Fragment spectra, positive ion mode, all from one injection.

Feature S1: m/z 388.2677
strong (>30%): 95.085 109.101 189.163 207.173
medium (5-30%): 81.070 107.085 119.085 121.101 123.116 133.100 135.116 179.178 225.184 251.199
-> Ion C20H38NO6+, likely [M+NH4]+ of C20H34O6; structure open. Confidence 0.99. RT 10.7 min.
Peaks:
81.070 C6H9+
95.085 C7H11+
107.085 C8H11+
109.101 C8H13+
119.085 C9H11+
121.101 C9H13+
123.116 C9H15+
133.100 C10H13+
135.116 C10H15+
179.178 C13H23+
189.163 C14H21+ (C6H17NO6 lost)
207.173 C14H23O+ (C6H15NO5 lost)
225.184 C14H25O2+ (C6H13NO4 lost)
251.199 C16H27O2+ (C4H11NO4 lost)

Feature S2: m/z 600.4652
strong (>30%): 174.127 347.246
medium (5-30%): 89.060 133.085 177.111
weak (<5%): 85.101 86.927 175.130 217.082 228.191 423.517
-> Composition C30H66NO10+; not identified further. Class: Organooxygen compounds. Confidence 0.99. RT 10.8 min.
Peaks:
89.060 C4H9O2+
133.085 C6H13O3+
174.127 C12H16N+
177.111 C8H17O4+

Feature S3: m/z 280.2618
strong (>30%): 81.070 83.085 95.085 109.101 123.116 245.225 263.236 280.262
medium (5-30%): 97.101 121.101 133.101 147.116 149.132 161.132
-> Composition C18H34NO+; not identified further. Confidence 1.00. RT 10.9 min.
Peaks:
81.070 C6H9+ (C12H25NO lost)
83.085 C6H11+ (C12H23NO lost)
95.085 C7H11+ (C11H23NO lost)
97.101 C7H13+ (C11H21NO lost)
109.101 C8H13+ (C10H21NO lost)
121.101 C9H13+ (C9H21NO lost)
123.116 C9H15+ (C9H19NO lost)
133.101 C10H13+ (C8H21NO lost)
147.116 C11H15+ (C7H19NO lost)
149.132 C11H17+ (C7H17NO lost)
245.225 C18H29+ (H2O + NH3 lost)
263.236 C18H31O+ (NH3 lost)
280.262 precursor

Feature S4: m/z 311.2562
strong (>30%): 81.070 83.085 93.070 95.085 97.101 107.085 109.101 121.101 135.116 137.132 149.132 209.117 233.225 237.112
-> Level 3: related to FA 16:1 methyl ester, with +C2H2O (+42.0106 Da). So [M+H]+ of C19H34O3. The formula is firmer than the structure. RT 11.1 min.
Peaks:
81.070 C6H9+
83.085 C6H11+
93.070 C7H9+
95.085 C7H11+
97.101 C7H13+
107.085 C8H11+
109.101 C8H13+
121.101 C9H13+ (C10H22O3 lost)
135.116 C10H15+ (C9H20O3 lost)
137.132 C10H17+ (C9H18O3 lost)
149.132 C11H17+ (C8H18O3 lost)

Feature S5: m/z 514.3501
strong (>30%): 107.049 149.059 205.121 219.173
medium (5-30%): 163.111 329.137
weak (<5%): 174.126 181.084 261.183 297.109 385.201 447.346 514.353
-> Composition C31H48NO5+; not identified further. Confidence 0.95. RT 11.2 min.
Peaks:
107.049 C7H7O+
149.059 C9H9O2+
163.111 C11H15O+
205.121 C13H17O2+
219.173 C15H23O+
329.137 C19H21O5+ (C12H27N lost)
514.353 precursor

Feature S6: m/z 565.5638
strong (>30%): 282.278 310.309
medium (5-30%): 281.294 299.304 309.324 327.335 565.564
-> Composition C36H73N2O2+; not identified further. Class: Fatty Acyls. Confidence 1.00. RT 11.2 min.
Peaks:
281.294 C18H37N2+
282.278 C18H36NO+
299.304 C18H39N2O+
309.324 C20H41N2+
310.309 C20H40NO+
327.335 C20H43N2O+
565.564 precursor

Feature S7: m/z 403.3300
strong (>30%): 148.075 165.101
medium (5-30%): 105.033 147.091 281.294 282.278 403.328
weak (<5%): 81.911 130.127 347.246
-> Ion C25H43N2O2+, likely [M+H]+ of C25H42N2O2; structure open. Class: Benzene and substituted derivatives. Confidence 0.99. RT 11.3 min.
Peaks:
105.033 C7H5O+
147.091 C9H11N2+
148.075 C9H10NO+
165.101 C9H13N2O+
281.294 C18H37N2+ (C7H6O2 lost)
282.278 C18H36NO+ (C7H7NO lost)
403.328 precursor

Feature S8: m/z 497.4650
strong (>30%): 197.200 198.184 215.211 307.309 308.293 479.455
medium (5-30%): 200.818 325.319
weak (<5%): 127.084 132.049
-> Ion C30H61N2O3+, likely [M+H]+ of C30H60N2O3; structure open. Class: Fatty Acyls. Confidence 0.98. RT 11.5 min.
Peaks:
197.200 C12H25N2+
198.184 C12H24NO+
215.211 C12H27N2O+
307.309 C20H39N2+ (C10H22O3 lost)
308.293 C20H38NO+ (C10H23NO2 lost)
325.319 C20H41N2O+ (C10H20O2 lost)
479.455 C30H59N2O2+ (H2O lost)
Ranked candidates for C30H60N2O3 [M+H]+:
0.48 N-[2-(decanoylamino)ethyl]-12-hydroxyoctadecanamide, CCCCCCCCCC(=O)NCCNC(=O)CCCCCCCCCCC(O)CCCCCC
0.52 other

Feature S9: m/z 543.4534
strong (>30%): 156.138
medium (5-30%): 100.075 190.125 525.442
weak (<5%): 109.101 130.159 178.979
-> Tentative composition C31H63N2O3S+. Confidence 0.60. RT 12.1 min.
Peaks:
100.075 C5H10NO+
109.101 C8H13+
130.159 C8H20N+
156.138 C9H18NO+
190.125 C9H20NOS+
525.442 C31H61N2O2S+ (H2O lost)

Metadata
Source given for the study: environmental samples
Acquired on: Q Exactive
Study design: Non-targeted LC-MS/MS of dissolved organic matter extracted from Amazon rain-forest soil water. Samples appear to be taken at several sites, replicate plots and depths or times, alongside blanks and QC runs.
Material: soil dissolved organic matter
Method: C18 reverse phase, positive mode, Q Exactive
Extract: solid phase extraction (PPL), methanol
Setting: Amazon rain-forest soil
Dataset: Soil DOM
